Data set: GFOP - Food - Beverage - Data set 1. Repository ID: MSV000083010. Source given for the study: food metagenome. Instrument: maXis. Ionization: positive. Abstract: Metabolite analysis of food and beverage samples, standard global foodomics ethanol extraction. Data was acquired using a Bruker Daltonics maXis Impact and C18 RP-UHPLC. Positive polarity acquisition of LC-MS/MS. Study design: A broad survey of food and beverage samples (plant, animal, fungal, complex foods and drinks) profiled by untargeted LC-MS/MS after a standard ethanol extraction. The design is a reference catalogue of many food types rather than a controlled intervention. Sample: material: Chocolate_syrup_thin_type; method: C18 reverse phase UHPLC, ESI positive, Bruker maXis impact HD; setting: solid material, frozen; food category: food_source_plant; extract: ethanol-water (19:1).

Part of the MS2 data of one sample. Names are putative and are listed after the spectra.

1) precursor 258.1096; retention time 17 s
81.036 3
86.097 25 "C5H12N+"
98.983 17 "H4O4P+"
104.106 44 "C5H14NO+ choline"
124.999 100 "C2H6O4P+"
166.061 8 "C5H13NO3P+ from *P(=O)([O-])OCC[N+](C)(C)C"
182.079 3
184.072 84 "C5H15NO4P+ phosphocholine head group"
185.076 4
258.110 13 "C8H21NO6P+ precursor"
2) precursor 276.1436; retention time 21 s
86.096 14 "C5H12N+"
87.031 12
88.038 8 "C3H6NO2+"
97.028 7 "C5H5O2+"
98.095 10 "C6H12N+"
99.044 5 "C5H7O2+"
112.037 11 "C5H6NO2+"
116.106 4 "C6H14NO+"
127.038 7 "C6H7O3+"
128.106 14 "C7H14NO+"
130.049 5 "C5H8NO3+"
132.101 9 "C6H14NO2+"
138.054 5 "C7H8NO2+"
140.106 7 "C8H14NO+"
143.056 12
144.102 10 "C7H14NO2+"
161.068 27
164.106 5 "C10H14NO+"
168.102 6 "C9H14NO2+"
170.117 7 "C9H16NO2+"
194.117 5 "C11H16NO2+ loss of CH6O4"
210.112 5 "C11H16NO3+ loss of CH6O3"
212.127 35 "C11H18NO3+ loss of CH2O2 + H2O"
216.122 8 "C10H18NO4+ loss of C2H4O2"
230.138 100 "C11H20NO4+ loss of CH2O2"
231.142 12
258.133 25 "C12H20NO5+ loss of H2O"
276.143 10 "C12H22NO6+ precursor"
3) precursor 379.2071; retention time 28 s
72.081 4 "C4H10N+"
114.090 7 "C6H12NO+"
116.071 4
120.081 4
150.090 37 "C9H12NO+"
154.085 10 "C8H12NO2+"
156.100 4
180.101 15 "C10H14NO2+"
182.117 20 "C10H16NO2+"
186.111 3
196.097 6 "C10H14NO3+"
198.112 31 "C10H16NO3+"
199.114 5
203.053 7 "C8H11O6+"
216.122 100 "C10H18NO4+"
217.126 12
217.152 8 "C10H21N2O3+"
234.133 6 "C10H20NO5+"
244.118 4 "C11H18NO5+"
249.160 6 "C14H21N2O2+"
293.149 7 "C15H21N2O4+ loss of CH10O4"
295.164 57 "C15H23N2O4+ loss of CH8O4"
296.169 9
325.175 15 "C16H25N2O5+ loss of 3 H2O"
341.169 8
343.185 28 "C16H27N2O6+ loss of 2 H2O"
344.190 4
361.197 8 "C16H29N2O7+ loss of H2O"
4) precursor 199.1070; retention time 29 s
80.049 3
95.060 3
107.059 10 "C6H7N2+ loss of C3H8O3"
108.067 27
109.075 60 "C6H9N2+ loss of C3H6O3"
110.080 5
111.054 5 "C5H7N2O+ loss of C4H8O2"
118.065 4
120.067 7 "C4H10NO3+ loss of C5H5N"
121.075 68 "C7H9N2+ loss of C2H6O3"
122.082 9 "C4H12NO3+ loss of C5H3N"
125.070 18 "C6H9N2O+ loss of C3H6O2"
132.067 3
133.075 57 "C8H9N2+ loss of CH6O3"
134.081 11
135.091 100 "C8H11N2+ loss of CH2O2 + H2O"
136.095 6
137.070 18 "C7H9N2O+ loss of C2H6O2"
138.077 10
139.085 3
145.076 20 "C9H9N2+ loss of 3 H2O"
146.080 3
151.086 13 "C8H11N2O+ loss of CH4O2"
163.086 49 "C9H11N2O+ loss of 2 H2O"
164.089 4
174.090 3
181.097 12 "C9H13N2O2+ loss of H2O"
199.107 9 "C9H15N2O3+ precursor"
5) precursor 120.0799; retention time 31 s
77.038 29 "C6H5+ loss of C2H5N"
91.054 52 "C7H7+ loss of CH3N"
92.059 4
93.067 7
95.021 4
95.048 27
102.045 7
103.053 100 "C8H7+ loss of NH3"
104.056 16
105.044 83
106.048 5
117.056 3
118.063 18
120.080 18 "C8H10N+ precursor"
6) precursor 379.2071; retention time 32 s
114.090 4 "C6H12NO+"
116.069 4
120.080 9 "C8H10N+"
130.084 4
150.090 56 "C9H12NO+"
151.094 6
154.085 7 "C8H12NO2+"
166.084 4
180.101 16 "C10H14NO2+"
182.117 12 "C10H16NO2+"
196.096 10 "C10H14NO3+"
198.111 38 "C10H16NO3+"
199.115 5
203.051 4 "C3H11N2O8+"
216.122 100 "C10H18NO4+"
217.126 11
217.155 6 "C10H21N2O3+"
234.133 11 "C10H20NO5+"
244.119 4
249.158 7 "C14H21N2O2+"
293.149 10 "C15H21N2O4+ loss of CH10O4"
295.164 73 "C15H23N2O4+ loss of CH8O4"
296.166 12
325.175 11 "C16H25N2O5+ loss of 3 H2O"
341.173 10
343.187 17 "C16H27N2O6+ loss of 2 H2O"
344.188 4
361.194 5 "C16H29N2O7+ loss of H2O"
7) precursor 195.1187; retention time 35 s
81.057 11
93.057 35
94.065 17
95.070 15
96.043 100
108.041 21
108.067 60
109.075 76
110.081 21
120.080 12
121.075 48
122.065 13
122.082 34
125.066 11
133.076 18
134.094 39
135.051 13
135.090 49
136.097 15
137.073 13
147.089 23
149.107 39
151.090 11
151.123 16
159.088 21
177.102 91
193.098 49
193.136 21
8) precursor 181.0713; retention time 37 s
67.029 3 "C3H3N2+"
69.045 3 "C3H5N2+"
83.060 8 "C4H7N2+ loss of C3H2N2O2"
85.039 1
94.039 1
96.055 2
108.055 14 "C5H6N3+ loss of C2H3NO2"
109.039 5 "C5H5N2O+ loss of C2H4N2O"
110.071 30 "C5H8N3+ loss of C2HNO2"
111.055 2
111.073 1
113.034 12 "C4H5N2O2+ loss of C3H4N2"
122.058 22
123.042 18
135.066 13 "C6H7N4+ loss of CH2O2"
137.081 14 "C6H9N4+ loss of CO2"
138.065 100 "C6H8N3O+ loss of HNCO"
139.068 5
148.038 4
163.061 28 "C7H7N4O+ loss of H2O"
164.062 1
181.071 63 "C7H9N4O2+ precursor"
9) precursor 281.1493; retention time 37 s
72.081 3
85.028 2
91.054 14 "C7H7+"
105.068 7 "C8H9+"
107.051 3
108.047 2
119.048 14 "C8H7O+"
120.080 5 "C8H10N+"
123.044 3
123.077 3
127.040 2
132.078 5 "C9H10N+"
136.075 100 "C8H10NO+"
137.079 6
149.106 2
161.106 8 "C10H13N2+"
162.113 2
165.052 5 "C9H9O3+"
166.053 2
166.086 3
181.071 6
182.081 3
195.115 3
239.105 3
264.127 4
279.138 4
279.174 2
281.150 7 "C14H21N2O4+ precursor"
10) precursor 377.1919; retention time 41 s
86.095 4 "C5H12N+"
114.089 5 "C6H12NO+"
116.070 9 "C5H10NO2+"
138.064 7
150.090 10 "C9H12NO+"
154.085 9 "C8H12NO2+"
173.131 4
180.101 9 "C10H14NO2+"
181.072 51
182.079 6 "C9H12NO3+"
184.094 4 "C9H14NO3+"
195.112 13 "C10H15N2O2+"
198.112 20 "C10H16NO3+"
199.117 7
200.089 4
201.123 6 "C9H17N2O3+"
213.121 5 "C10H17N2O3+"
215.138 7 "C10H19N2O3+"
216.122 100 "C10H18NO4+"
217.125 11
234.133 9 "C10H20NO5+"
242.103 6 "C11H16NO5+"
273.052 11
293.149 27 "C15H21N2O4+ loss of CH8O4"
294.150 5
341.171 32 "C16H25N2O6+ loss of 2 H2O"
342.174 6
359.180 10 "C16H27N2O7+ loss of H2O"
11) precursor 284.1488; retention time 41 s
103.053 3
105.069 100 "C8H9+"
106.072 9
117.069 2
120.078 1
122.096 1 "C8H12N+"
129.070 1
132.080 1
134.095 27 "C9H12N+"
135.097 2
136.076 1
137.076 1
146.095 3
162.091 2 "C10H12NO+"
164.106 3 "C10H14NO+"
174.077 1
176.107 2 "C11H14NO+"
180.065 1
192.102 2 "C11H14NO2+ loss of C3H8O3"
200.106 1
204.102 1
206.117 3
230.115 1
248.127 12 "C14H18NO3+ loss of 2 H2O"
249.133 2
266.138 64 "C14H20NO4+ loss of H2O"
267.140 9
268.141 1
12) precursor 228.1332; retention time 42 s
70.064 3
84.080 2
85.039 18 "C3H5N2O+"
86.095 8 "C5H12N+"
96.081 9 "C6H10N+"
113.033 10 "C4H5N2O2+"
113.107 47 "C6H13N2+"
114.111 2
121.074 2
124.074 5 "C7H10NO+"
125.074 2
136.076 3
137.076 2
137.107 3
138.064 2
141.101 100 "C7H13N2O+ loss of C3H5NO2"
142.102 4
149.071 3
155.116 2
163.085 3
169.097 12 "C8H13N2O2+ loss of C2H5NO"
180.064 2
181.073 4
182.079 2
191.080 3
209.093 2
211.108 16 "C10H15N2O3+ loss of NH3"
212.111 2
13) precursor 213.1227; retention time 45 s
80.049 6 "C5H6N+"
108.069 3
109.074 5 "C6H9N2+"
110.083 5
113.107 3
118.063 3
121.074 14 "C7H9N2+ loss of C3H8O3"
122.083 50
123.091 100 "C7H11N2+ loss of C3H6O3"
124.096 8
125.069 3
133.074 3
134.084 7
135.091 84 "C8H11N2+ loss of C2H6O3"
136.097 8
139.086 11 "C7H11N2O+ loss of C3H6O2"
147.091 51 "C9H11N2+ loss of CH6O3"
148.096 9
149.106 79 "C9H13N2+ loss of CH2O2 + H2O"
150.110 5
151.086 15 "C8H11N2O+ loss of C2H6O2"
152.094 6
159.091 9 "C10H11N2+ loss of 3 H2O"
165.102 7 "C9H13N2O+ loss of CH4O2"
177.101 55 "C10H13N2O+ loss of 2 H2O"
178.106 4
195.111 13 "C10H15N2O2+ loss of H2O"
213.123 17 "C10H17N2O3+ precursor"
14) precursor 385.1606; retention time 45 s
120.080 74 "C8H10N+"
121.083 9
130.065 9 "C9H8N+"
132.081 11 "C9H10N+"
143.084 11 "C11H11+"
144.081 10 "C10H10N+"
154.048 17 "C7H8NO3+"
162.085 12
171.077 23 "C7H11N2O3+"
181.071 35 "C6H13O6+"
198.090 58 "C13H12NO+"
199.093 10
202.083 20 "C12H12NO2+"
203.052 100
210.090 9 "C14H12NO+"
223.106 17 "C11H15N2O3+"
228.102 13 "C14H14NO2+"
237.121 9 "C12H17N2O3+"
246.111 28 "C14H16NO3+"
247.116 9
252.071 30 "C8H14NO8+"
264.122 63 "C14H18NO4+"
265.125 9
301.118 97 "C16H17N2O4+ loss of CH8O4"
302.122 21
313.117 9 "C17H17N2O4+ loss of H8O4"
331.127 16 "C17H19N2O5+ loss of 3 H2O"
349.139 38 "C17H21N2O6+ loss of 2 H2O"
15) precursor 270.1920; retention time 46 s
70.066 1
85.039 2
86.096 4 "C5H12N+"
98.060 22 "C5H8NO+"
99.064 1
112.085 2
113.106 4
115.086 1
127.085 2
134.096 1
138.089 1
138.127 16 "C9H16N+"
139.132 1
140.069 2
141.100 10
155.081 2
166.122 17 "C10H16NO+"
167.126 2
182.164 2
183.149 63 "C10H19N2O+ loss of C2H5N3O"
184.152 5
210.158 2
211.143 100 "C11H19N2O2+ loss of CH5N3"
212.147 11
213.147 1
225.171 2
253.165 5 "C12H21N4O2+ loss of NH3"
270.192 21 "C12H24N5O2+ precursor"
16) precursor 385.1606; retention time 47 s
120.079 72 "C8H10N+"
121.082 14
132.079 9 "C9H10N+"
136.074 8 "C8H10NO+"
143.084 11 "C11H11+"
144.080 9 "C10H10N+"
154.048 13 "C7H8NO3+"
162.087 9
171.079 19 "C12H11O+"
175.118 9
181.070 17 "C6H13O6+"
198.092 49 "C13H12NO+"
199.094 17
202.085 17 "C12H12NO2+"
203.052 48
223.105 12 "C11H15N2O3+"
228.102 10 "C14H14NO2+"
229.151 8 "C11H21N2O3+"
246.111 18 "C14H16NO3+"
252.074 19
264.122 43 "C14H18NO4+"
265.125 10
286.149 12
301.117 100 "C16H17N2O4+ loss of CH8O4"
302.123 17
322.181 9
331.128 19 "C17H19N2O5+ loss of 3 H2O"
349.141 24 "C17H21N2O6+ loss of 2 H2O"
17) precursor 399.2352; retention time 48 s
70.065 3 "C4H8N+"
84.044 4 "C4H6NO+"
86.096 13 "C5H12N+"
112.086 6 "C5H10N3+"
115.085 5 "C5H11N2O+"
116.070 20 "C5H10NO2+"
120.080 3 "C8H10N+"
129.065 12 "C5H9N2O2+"
130.096 4 "C5H12N3O+"
133.096 3 "C5H13N2O2+"
156.113 4 "C7H14N3O+"
158.092 41 "C6H12N3O2+"
159.095 3
169.134 3
175.118 28 "C6H15N4O2+"
176.119 3
181.071 3 "C7H9N4O2+"
197.128 65 "C10H17N2O2+"
198.132 10
225.123 4 "C11H17N2O3+"
269.121 2
271.176 5 "C12H23N4O3+"
311.206 2
315.135 4
340.188 2
357.213 4 "C16H29N4O5+ loss of CH2N2"
382.209 4 "C17H28N5O5+ loss of NH3"
399.235 100 "C17H31N6O5+ precursor"
18) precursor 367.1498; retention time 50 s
118.065 9 "C8H8N+"
120.080 14
130.065 32 "C9H8N+"
132.080 17 "C9H10N+"
144.080 35 "C10H10N+"
145.081 8
146.059 68 "C9H8NO+"
147.062 9
156.080 29 "C11H10N+"
168.080 9 "C12H10N+"
170.059 11 "C11H8NO+"
172.060 12 "C7H10NO4+"
183.090 12 "C12H11N2+"
188.070 100 "C11H10NO2+"
189.073 13
202.088 11
203.051 8
212.070 6
218.064 13 "C8H12NO6+"
229.096 40 "C13H13N2O2+"
230.081 9 "C13H12NO3+"
240.100 6 "C15H14NO2+"
258.112 14 "C15H16NO3+"
276.122 12 "C15H18NO4+ loss of C2H5NO3"
303.132 11 "C16H19N2O4+ loss of CH2O2 + H2O"
332.112 26 "C17H18NO6+ loss of H2O + NH3"
349.142 11
365.104 11
19) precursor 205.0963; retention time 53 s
91.053 6 "C7H7+"
115.053 20 "C9H7+ loss of C2H6N2O2"
116.060 3
117.058 12
118.064 94 "C8H8N+ from *c1c[nH]c2ccccc12"
119.067 5
128.049 2
130.064 13 "C9H8N+ indolylmethyl (quinolinium)"
131.067 2
132.080 29 "C9H10N+ from *Cc1c[nH]c2ccccc12"
133.084 2
142.064 20 "C10H8N+ loss of CH5NO2"
143.071 47
144.045 3
144.079 44 "C10H10N+ loss of CH3NO2"
145.082 4
146.059 100 "C9H8NO+ loss of C2H5NO"
147.063 7
155.061 4
158.074 2
158.092 1
159.091 17 "C10H11N2+ tryptophan immonium"
160.075 5
170.059 23 "C11H8NO+ loss of H2O + NH3"
171.064 4
186.090 3
188.071 17 "C11H10NO2+ loss of NH3"
189.074 2
20) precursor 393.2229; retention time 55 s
86.094 8 "C5H12N+"
120.080 10 "C8H10N+"
136.074 7 "C8H10NO+"
150.092 25 "C9H12NO+"
154.087 11 "C8H12NO2+"
164.106 33 "C10H14NO+"
180.101 15 "C10H14NO2+"
182.117 20 "C10H16NO2+"
183.113 13 "C9H15N2O2+"
188.070 7 "C11H10NO2+"
194.117 11 "C11H16NO2+"
196.131 8 "C11H18NO2+"
198.112 34 "C10H16NO3+"
212.127 28 "C11H18NO3+"
216.122 77 "C10H18NO4+"
217.124 8
229.119 9
230.138 58 "C11H20NO4+"
231.144 14
231.170 13 "C11H23N2O3+"
263.175 9 "C15H23N2O2+"
309.179 100 "C16H25N2O4+ loss of CH8O4"
310.184 16
311.189 8
339.193 21 "C17H27N2O5+ loss of 3 H2O"
357.203 50 "C17H29N2O6+ loss of 2 H2O"
358.206 10
375.214 12 "C17H31N2O7+ loss of H2O"
21) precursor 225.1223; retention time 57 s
84.043 7 "C4H6NO+"
103.054 4
107.060 6 "C6H7N2+"
113.106 3
120.080 17 "C8H10N+"
121.067 3
122.081 3
123.051 3
123.091 7 "C7H11N2+"
132.065 4 "C5H10NO3+ loss of C6H7N"
133.079 6
134.083 6
135.091 20 "C8H11N2+ loss of C3H6O3"
137.029 4
140.069 5 "C7H10NO2+ loss of C4H7NO"
141.104 4
145.075 5 "C9H9N2+ loss of C2H8O3"
147.089 22 "C9H11N2+ loss of C2H6O3"
149.107 3
151.084 5 "C8H11N2O+ loss of C3H6O2"
159.089 5 "C10H11N2+ loss of CH6O3"
161.107 100 "C10H13N2+ loss of CH2O2 + H2O"
162.110 11
163.084 4 "C9H11N2O+ loss of C2H6O2"
165.102 4 "C9H13N2O+ loss of C2H4O2"
189.101 6 "C11H13N2O+ loss of 2 H2O"
207.113 26 "C11H15N2O2+ loss of H2O"
209.130 5
22) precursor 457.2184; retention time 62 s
86.095 13 "C5H12N+"
120.081 8 "C8H10N+"
123.042 9 "C7H7O2+"
138.052 8
139.037 8 "C7H7O3+"
156.064 10 "C7H10NO3+"
163.039 19 "C9H7O3+"
164.106 46 "C10H14NO+"
165.054 11 "C9H9O3+"
196.135 21
197.127 10 "C10H17N2O2+"
212.127 39 "C11H18NO3+"
229.155 12
230.138 100 "C11H20NO4+"
250.103 9
260.090 20
264.121 8 "C14H18NO4+"
295.162 13 "C15H23N2O4+"
308.110 13 "C15H18NO6+"
326.125 12
355.129 8 "C19H19N2O5+"
373.176 85 "C20H25N2O5+ loss of CH8O4"
374.179 24
403.185 20 "C21H27N2O6+ loss of 3 H2O"
421.198 39 "C21H29N2O7+ loss of 2 H2O"
422.205 13
439.214 18
455.214 10

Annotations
1 (258.1096): Putatively Glycero-3-phosphocholine (C8H20NO6P, [M+H]+): P(=O)([O-])(OCC[N+](C)(C)C)OCC(O)CO. Compound class: Lipids and lipid-like molecules / Glycerophospholipids.
2 (276.1436): Ion formula C12H22NO6+; adduct and structure open. Class: Carboxylic acids and derivatives.
3 (379.2071): Likely formula C16H30N2O8 ([M+H]+, ion C16H31N2O8+). Class: Carboxylic acids and derivatives. (p = 0.99).
Candidates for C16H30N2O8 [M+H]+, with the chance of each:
- CC(C)C(NC(=O)C(NCC(=O)C(O)C(O)C(O)CO)C(C)C)C(=O)O (in silico) (0.10)
- CC(C)C(NC(=O)C(NCC1(O)OCC(O)C(O)C1O)C(C)C)C(=O)O (in silico) (0.04)
- something else (0.86)
4 (199.1070): Likely formula C9H14N2O3 ([M+H]+, ion C9H15N2O3+). Class: Diazines.
Candidates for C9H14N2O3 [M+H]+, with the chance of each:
- 2-Methyl-3-(2',3',4'-trihydroxybutyl)pyrazine, Cc1nccnc1CC(O)C(O)CO (0.36)
- 4-(6-methylpyrazin-2-yl)butane-1,2,3-triol, Cc1cncc(CC(O)C(O)CO)n1 (0.17)
- something else (0.47)
5 (120.0799): Ion formula C8H10N+; adduct and structure open.
6 (379.2071): Likely formula C16H30N2O8 ([M+H]+, ion C16H31N2O8+). Class: Carboxylic acids and derivatives. (p = 0.98).
Candidates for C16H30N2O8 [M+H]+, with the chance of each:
- CC(C)C(NC(=O)C(NCC(=O)C(O)C(O)C(O)CO)C(C)C)C(=O)O (in silico) (0.10)
- CC(C)C(NC(=O)C(NCC1(O)OCC(O)C(O)C1O)C(C)C)C(=O)O (in silico) (0.04)
- something else (0.86)
7 (195.1187): Not annotated.
8 (181.0713): Neutral formula C7H8N4O2 ([M+H]+); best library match Theobromine, SMILES n1cn(C)c2c(=O)[nH]c(=O)n(C)c12. Class: Imidazopyrimidines.
9 (281.1493): Likely formula C14H20N2O4 ([M+H]+, ion C14H21N2O4+). Class: Carboxylic acids and derivatives.
Candidates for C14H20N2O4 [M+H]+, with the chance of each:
- CCCC(N)C(=O)NC(Cc1ccc(O)cc1)C(=O)O (0.11)
- Tyrosyl-Valine, CC(C)C(NC(=O)C(N)Cc1ccc(O)cc1)C(=O)O (0.05)
- CCC(CN)C(=O)NC(Cc1ccc(O)cc1)C(=O)O (0.03)
- something else (0.81)
10 (377.1919): Likely formula C16H28N2O8 ([M+H]+, ion C16H29N2O8+). Class: Carboxylic acids and derivatives.
Candidates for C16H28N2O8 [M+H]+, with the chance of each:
- CC(C)C(NCC(=O)C(O)C(O)C(O)CO)C(=O)N1CCCC1C(=O)O (in silico) (0.17)
- something else (0.83)
11 (284.1488): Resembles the [M+H]+ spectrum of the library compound (OCC(O)C(O)C(O)CNCCc1ccccc1, m/z 256.1543); the precursor differs by +CO. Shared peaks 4, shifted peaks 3. Ion C14H22NO5+, neutral C14H21NO5. The scaffold is a hypothesis.
12 (228.1332): Likely formula C10H17N3O3 ([M+H]+, ion C10H18N3O3+). Class: Carboxylic acids and derivatives.
Candidates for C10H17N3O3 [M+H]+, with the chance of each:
- Cordycedipeptide A, CCC(C)C1NC(=O)C(CC(N)=O)NC1=O (0.38)
- CC(C)CC1NC(=O)C(CC(N)=O)NC1=O (0.18)
- something else (0.44)
13 (213.1227): Likely formula C10H16N2O3 ([M+H]+, ion C10H17N2O3+). Class: Diazines.
Candidates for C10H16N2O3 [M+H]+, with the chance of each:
- 4-(5,6-dimethylpyrazin-2-yl)butane-1,2,3-triol, Cc1ncc(CC(O)C(O)CO)nc1C (0.13)
- Cc1cnc(C)c(CC(O)C(O)CO)n1 (in silico) (0.06)
- Cc1cnc(CC(O)C(O)CO)c(C)n1 (in silico) (0.03)
- something else (0.78)
14 (385.1606): Likely formula C17H24N2O8 ([M+H]+, ion C17H25N2O8+). Class: Carboxylic acids and derivatives.
Candidates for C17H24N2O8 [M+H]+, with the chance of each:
- O=C(O)CNC(=O)C(Cc1ccccc1)NCC(=O)C(O)C(O)C(O)CO (in silico) (0.09)
- O=C(O)CNC(=O)C(Cc1ccccc1)NCC1(O)OC(CO)C(O)C1O (in silico) (0.06)
- something else (0.85)
15 (270.1920): Likely formula C12H23N5O2 ([M+H]+, ion C12H24N5O2+). Class: Carboxylic acids and derivatives.
Candidates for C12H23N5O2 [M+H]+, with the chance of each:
- cyclo(L-Leu-Arg), CC(C)CC1NC(=O)C(CCCNC(=N)N)NC1=O (0.44)
- CCC(C)C1NC(=O)C(CCCNC(=N)N)NC1=O (in silico) (0.07)
- something else (0.49)
16 (385.1606): Likely formula C17H24N2O8 ([M+H]+, ion C17H25N2O8+). Class: Carboxylic acids and derivatives.
Candidates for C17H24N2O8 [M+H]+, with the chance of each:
- O=C(O)CNC(=O)C(Cc1ccccc1)NCC(=O)C(O)C(O)C(O)CO (in silico) (0.09)
- O=C(O)CNC(=O)C(Cc1ccccc1)NCC1(O)OC(CO)C(O)C1O (in silico) (0.06)
- something else (0.85)
17 (399.2352): Likely formula C17H30N6O5 ([M+H]+, ion C17H31N6O5+). Class: Polypeptides.
Candidates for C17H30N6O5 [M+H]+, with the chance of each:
- CC(C)CC(NC(=O)C1CCC(=O)N1)C(=O)NC(CCCN=C(N)N)C(=O)O (0.45)
- Pyroglutamylisoleucylarginine, CCC(C)C(NC(=O)C1CCC(=O)N1)C(=O)NC(CCCN=C(N)N)C(=O)O (0.12)
- something else (0.43)
18 (367.1498): [M+H]+ of C17H22N2O7. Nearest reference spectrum 1-beta-D-Glucopyranosyl-L-tryptophan, NC(Cc1cn(C2OC(CO)C(O)C(O)C2O)c2ccccc12)C(=O)O; the fit is partial, so an isomer is as likely. Class: Nucleosides, nucleotides, and analogues / Nucleoside and nucleotide analogues.
19 (205.0963): Neutral formula C11H12N2O2 ([M+H]+); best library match Tryptophan, SMILES NC(Cc1c[nH]c2ccccc12)C(=O)O. Class: Organoheterocyclic compounds > Indoles and derivatives.
20 (393.2229): Likely formula C17H32N2O8 ([M+H]+, ion C17H33N2O8+). Class: Carboxylic acids and derivatives. (p = 0.95)
21 (225.1223): Likely formula C11H16N2O3 ([M+H]+, ion C11H17N2O3+). (p = 0.92)
22 (457.2184): Likely formula C21H32N2O9 ([M+H]+, ion C21H33N2O9+). Class: Carboxylic acids and derivatives. (p = 0.93)
